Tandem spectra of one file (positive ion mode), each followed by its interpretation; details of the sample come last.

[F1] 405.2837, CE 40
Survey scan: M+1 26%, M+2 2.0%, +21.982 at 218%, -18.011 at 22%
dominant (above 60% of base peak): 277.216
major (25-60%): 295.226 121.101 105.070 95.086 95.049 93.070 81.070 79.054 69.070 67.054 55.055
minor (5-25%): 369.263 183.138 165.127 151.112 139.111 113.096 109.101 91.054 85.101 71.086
Ion C21H41O7+, likely [M+H]+ of C21H40O7; structure open. Class: Fatty Acyls. RT 664 s.
Annotated peaks: 55.055 C4H7+; 67.054 C5H7+; 69.070 C5H9+; 71.086 C5H11+; 79.054 C6H7+; 81.070 C6H9+; 85.101 C6H13+; 91.054 C7H7+; 93.070 C7H9+; 95.049 C6H7O+; 95.086 C7H11+; 105.070 C8H9+; 109.101 C8H13+; 113.096 C7H13O+; 121.101 C9H13+; 139.111 C9H15O+; 151.112 C10H15O+; 165.127 C11H17O+; 183.138 C11H19O2+; 277.216 C18H29O2+ loss of C3H12O5; 295.226 C18H31O3+ loss of C3H10O4; 369.263 C21H37O5+ loss of 2 H2O

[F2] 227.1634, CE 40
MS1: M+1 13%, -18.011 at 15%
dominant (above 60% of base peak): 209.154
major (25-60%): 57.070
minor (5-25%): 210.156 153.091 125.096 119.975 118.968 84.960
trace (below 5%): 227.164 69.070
Ion formula C13H23O3+; adduct and structure open. RT 638 s.
Annotated peaks: 57.070 C4H9+ loss of C9H14O3; 69.070 C5H9+ loss of C8H14O3; 125.096 C8H13O+ loss of C5H10O2; 153.091 C9H13O2+ loss of C4H10O; 209.154 C13H21O2+ loss of H2O; 227.164 C13H23O3+ (precursor)

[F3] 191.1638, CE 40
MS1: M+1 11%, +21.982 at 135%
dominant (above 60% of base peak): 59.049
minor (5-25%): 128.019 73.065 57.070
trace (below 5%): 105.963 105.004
Ion C10H23O3+, likely [M+H]+ of C10H22O3; structure open. Class: Organooxygen compounds. RT 611 s.
Annotated peaks: 57.070 C4H9+ loss of C6H14O3; 59.049 C3H7O+ loss of C7H16O2; 73.065 C4H9O+ loss of C6H14O2
Structure candidates for C10H22O3 [M+H]+, most likely first: 0.24 1-(1-butoxypropan-2-yloxy)propan-2-ol, CCCCOCC(C)OCC(C)O; 0.05 2-(2-butoxypropoxy)propan-1-ol, CCCCOC(C)COC(C)CO; 0.03 3-(3-butoxypropoxy)propan-1-ol, CCCCOCCCOCCCO (in silico); 0.68 something else

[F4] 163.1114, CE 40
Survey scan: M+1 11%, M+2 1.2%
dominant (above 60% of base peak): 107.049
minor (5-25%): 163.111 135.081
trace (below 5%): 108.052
Ion formula C11H15O+; adduct and structure open. RT 668 s.
Annotated peaks: 107.049 C7H7O+ loss of C4H8; 135.081 C9H11O+ loss of C2H4; 163.111 C11H15O+ (precursor)

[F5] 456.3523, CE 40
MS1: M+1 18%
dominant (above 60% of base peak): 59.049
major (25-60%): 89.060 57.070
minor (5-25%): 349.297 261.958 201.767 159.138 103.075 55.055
Ion C22H50NO8+, likely [M+NH4]+ of C22H46O8; structure open. Class: Organooxygen compounds. RT 672 s.
Annotated peaks: 55.055 C4H7+; 57.070 C4H9+; 59.049 C3H7O+; 89.060 C4H9O2+; 103.075 C5H11O2+; 159.138 C9H19O2+

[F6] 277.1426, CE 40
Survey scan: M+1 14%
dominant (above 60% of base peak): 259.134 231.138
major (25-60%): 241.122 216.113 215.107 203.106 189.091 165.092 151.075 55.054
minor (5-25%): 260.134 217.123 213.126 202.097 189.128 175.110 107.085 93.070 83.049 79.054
Ion formula C16H21O4+; adduct and structure open. RT 643 s.
Annotated peaks: 55.054 C4H7+; 79.054 C6H7+ loss of C10H14O4; 83.049 C5H7O+ loss of C11H14O3; 93.070 C7H9+ loss of C9H12O4; 107.085 C8H11+ loss of C8H10O4; 151.075 C9H11O2+ loss of C7H10O2; 165.092 C10H13O2+ loss of C6H8O2; 189.091 C12H13O2+ loss of C4H8O2; 189.128 C13H17O+ loss of C3H4O3; 203.106 C13H15O2+ loss of C3H6O2; 213.126 C15H17O+ loss of CH2O2 + H2O; 215.107 C14H15O2+ loss of C2H6O2; 217.123 C14H17O2+ loss of C2H4O2; 231.138 C15H19O2+ loss of CH2O2; 241.122 C16H17O2+ loss of 2 H2O; 259.134 C16H19O3+ loss of H2O

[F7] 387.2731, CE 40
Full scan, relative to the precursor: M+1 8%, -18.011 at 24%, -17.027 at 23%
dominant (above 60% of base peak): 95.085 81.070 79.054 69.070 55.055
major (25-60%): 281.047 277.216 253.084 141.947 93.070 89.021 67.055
Best ion formula, uncertain: C21H39O6+. RT 630 s.
Annotated peaks: 55.055 C4H7+; 67.055 C5H7+; 69.070 C5H9+; 79.054 C6H7+; 81.070 C6H9+; 93.070 C7H9+; 95.085 C7H11+; 277.216 C18H29O2+ loss of C3H10O4

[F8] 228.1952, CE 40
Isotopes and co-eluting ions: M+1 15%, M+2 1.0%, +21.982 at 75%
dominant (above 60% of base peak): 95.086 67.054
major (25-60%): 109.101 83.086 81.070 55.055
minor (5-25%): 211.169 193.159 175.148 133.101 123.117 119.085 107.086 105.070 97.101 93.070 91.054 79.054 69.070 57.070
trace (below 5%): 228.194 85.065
Ion formula C13H26NO2+; adduct and structure open. RT 680 s.
Annotated peaks: 55.055 C4H7+ loss of C9H19NO2; 57.070 C4H9+ loss of C9H17NO2; 67.054 C5H7+ loss of C8H19NO2; 69.070 C5H9+ loss of C8H17NO2; 79.054 C6H7+ loss of C7H19NO2; 81.070 C6H9+ loss of C7H17NO2; 83.086 C6H11+ loss of C7H15NO2; 85.065 C5H9O+ loss of C8H17NO; 91.054 C7H7+ loss of C6H19NO2; 93.070 C7H9+ loss of C6H17NO2; 95.086 C7H11+ loss of C6H15NO2; 97.101 C7H13+ loss of C6H13NO2; 105.070 C8H9+ loss of C5H17NO2; 107.086 C8H11+ loss of C5H15NO2; 109.101 C8H13+ loss of C5H13NO2; 119.085 C9H11+ loss of C4H15NO2; 123.117 C9H15+ loss of C4H11NO2; 133.101 C10H13+ loss of C3H13NO2; 175.148 C13H19+ loss of 2 H2O + NH3; 193.159 C13H21O+ loss of H2O + NH3; 211.169 C13H23O2+ loss of NH3; 228.194 C13H26NO2+ (precursor)

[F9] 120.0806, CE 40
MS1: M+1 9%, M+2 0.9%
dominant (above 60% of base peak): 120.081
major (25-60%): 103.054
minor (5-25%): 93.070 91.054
Ion formula C8H10N+; adduct and structure open. May be an in-source fragment. RT 686 s.
Annotated peaks: 91.054 C7H7+ loss of CH3N; 93.070 C7H9+ loss of HCN; 103.054 C8H7+ loss of NH3; 120.081 C8H10N+ (precursor)

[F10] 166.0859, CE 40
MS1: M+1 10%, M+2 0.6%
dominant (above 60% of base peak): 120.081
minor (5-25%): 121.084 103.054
Level 2: Phenylalanine | C9H11NO2 | [M+H]+ | NC(Cc1ccccc1)C(=O)O. RT 686 s.
Annotated peaks: 103.054 C8H7+ loss of CH5NO2; 120.081 C8H10N+ loss of CH2O2

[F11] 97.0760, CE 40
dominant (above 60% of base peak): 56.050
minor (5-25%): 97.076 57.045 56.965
Ion formula C5H9N2+; adduct and structure open. Class: Azoles. RT 619 s.
Annotated peaks: 56.050 C3H6N+ loss of C2H3N; 57.045 C2H5N2+ loss of C3H4; 97.076 C5H9N2+ (precursor)

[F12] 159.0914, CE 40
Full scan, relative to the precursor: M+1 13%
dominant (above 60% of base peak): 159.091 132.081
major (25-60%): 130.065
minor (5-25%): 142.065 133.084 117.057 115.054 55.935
Ion formula C10H11N2+; adduct and structure open. RT 688 s.
Annotated peaks: 115.054 C9H7+ loss of CH4N2; 117.057 C8H7N+•; 130.065 C9H8N+ loss of CH3N; 132.081 C9H10N+ loss of HCN; 142.065 C10H8N+ loss of NH3; 159.091 C10H11N2+ (precursor)

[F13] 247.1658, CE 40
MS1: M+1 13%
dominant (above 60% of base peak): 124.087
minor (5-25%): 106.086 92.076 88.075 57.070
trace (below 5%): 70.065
Ion formula C12H19N6+; adduct and structure open. RT 650 s.
Annotated peaks: 57.070 C4H9+ loss of C8H10N6; 70.065 C4H8N+ loss of C8H11N5; 124.087 C6H10N3+ loss of C6H9N3

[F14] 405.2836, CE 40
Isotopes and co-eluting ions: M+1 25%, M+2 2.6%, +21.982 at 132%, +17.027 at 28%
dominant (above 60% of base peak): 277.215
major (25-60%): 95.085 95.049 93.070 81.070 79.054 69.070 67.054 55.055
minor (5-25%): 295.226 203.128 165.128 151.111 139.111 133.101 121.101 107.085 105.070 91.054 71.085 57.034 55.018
Ion C21H41O7+, likely [M+H]+ of C21H40O7; structure open. Class: Fatty Acyls. RT 629 s.
Annotated peaks: 55.018 C3H3O+; 55.055 C4H7+; 57.034 C3H5O+; 67.054 C5H7+; 69.070 C5H9+; 71.085 C5H11+; 79.054 C6H7+; 81.070 C6H9+; 91.054 C7H7+; 93.070 C7H9+; 95.049 C6H7O+; 95.085 C7H11+; 105.070 C8H9+; 107.085 C8H11+; 121.101 C9H13+; 133.101 C10H13+; 151.111 C10H15O+; 165.128 C11H17O+; 203.128 C10H19O4+; 277.215 C18H29O2+ loss of C3H12O5; 295.226 C18H31O3+ loss of C3H10O4

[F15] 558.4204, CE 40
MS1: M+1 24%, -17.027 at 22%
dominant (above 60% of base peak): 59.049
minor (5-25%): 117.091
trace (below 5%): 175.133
C27H56O10, seen as [M+NH4]+; assigned to PPG (9), CC(O)COC(C)COC(C)COC(C)COC(C)COC(C)COC(C)COC(C)COC(C)CO. Class: Organooxygen compounds. RT 645 s.
Annotated peaks: 59.049 C3H7O+; 117.091 C6H13O2+; 175.133 C9H19O3+
Structure candidates for C27H56O10 [M+NH4]+, most likely first: 0.97 PPG (9), CC(O)COC(C)COC(C)COC(C)COC(C)COC(C)COC(C)COC(C)COC(C)CO; 0.03 something else

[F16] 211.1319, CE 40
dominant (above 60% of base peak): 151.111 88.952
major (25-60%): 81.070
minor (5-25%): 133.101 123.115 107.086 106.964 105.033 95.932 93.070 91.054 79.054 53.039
Ion formula C12H19O3+; adduct and structure open. RT 655 s.
Annotated peaks: 53.039 C4H5+ loss of C8H14O3; 79.054 C6H7+ loss of C6H12O3; 81.070 C6H9+ loss of C6H10O3; 91.054 C7H7+ loss of C5H12O3; 93.070 C7H9+ loss of C5H10O3; 105.033 C7H5O+ loss of C5H14O2; 107.086 C8H11+ loss of C4H8O3; 133.101 C10H13+ loss of C2H6O3; 151.111 C10H15O+ loss of C2H4O2

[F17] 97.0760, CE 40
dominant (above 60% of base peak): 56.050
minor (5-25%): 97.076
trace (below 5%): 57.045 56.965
Ion formula C5H9N2+; adduct and structure open. Class: Azoles. RT 643 s.
Annotated peaks: 56.050 C3H6N+ loss of C2H3N; 57.045 C2H5N2+ loss of C3H4; 97.076 C5H9N2+ (precursor)

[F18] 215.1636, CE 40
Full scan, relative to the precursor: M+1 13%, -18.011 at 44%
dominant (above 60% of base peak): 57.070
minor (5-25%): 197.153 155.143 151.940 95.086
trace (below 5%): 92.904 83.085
Ion formula C12H23O3+; adduct and structure open. RT 676 s.
Annotated peaks: 57.070 C4H9+ loss of C8H14O3; 83.085 C6H11+ loss of C6H12O3; 95.086 C7H11+ loss of C5H12O3; 155.143 C10H19O+ loss of C2H4O2; 197.153 C12H21O2+ loss of H2O

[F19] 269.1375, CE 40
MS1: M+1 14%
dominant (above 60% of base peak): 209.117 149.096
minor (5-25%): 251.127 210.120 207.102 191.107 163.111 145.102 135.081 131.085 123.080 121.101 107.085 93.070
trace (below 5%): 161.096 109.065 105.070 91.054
Ion formula C14H21O5+; adduct and structure open. RT 655 s.
Annotated peaks: 91.054 C7H7+ loss of C7H14O5; 93.070 C7H9+ loss of C7H12O5; 105.070 C8H9+ loss of C6H12O5; 107.085 C8H11+ loss of C6H10O5; 109.065 C7H9O+ loss of C7H12O4; 121.101 C9H13+ loss of C5H8O5; 123.080 C8H11O+ loss of C6H10O4; 131.085 C10H11+ loss of C4H10O5; 135.081 C9H11O+ loss of C5H10O4; 145.102 C11H13+ loss of C3H8O5; 149.096 C10H13O+ loss of C4H8O4; 161.096 C11H13O+ loss of C3H8O4; 163.111 C11H15O+ loss of C3H6O4; 191.107 C12H15O2+ loss of C2H6O3; 207.102 C12H15O3+ loss of C2H6O2; 209.117 C12H17O3+ loss of C2H4O2; 251.127 C14H19O4+ loss of H2O

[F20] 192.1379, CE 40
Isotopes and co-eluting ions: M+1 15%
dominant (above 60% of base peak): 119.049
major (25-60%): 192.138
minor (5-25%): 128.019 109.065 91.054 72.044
Ion formula C12H18NO+; adduct and structure open. Class: Benzene and substituted derivatives. RT 665 s.
Annotated peaks: 72.044 C3H6NO+ loss of C9H12; 91.054 C7H7+ loss of C5H11NO; 109.065 C7H9O+ loss of C5H9N; 119.049 C8H7O+ loss of C4H11N; 192.138 C12H18NO+ (precursor)

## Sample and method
Source: Canis lupus familiaris
MS platform: Thermo Q Exactive Orbitrap
Material: serum
Run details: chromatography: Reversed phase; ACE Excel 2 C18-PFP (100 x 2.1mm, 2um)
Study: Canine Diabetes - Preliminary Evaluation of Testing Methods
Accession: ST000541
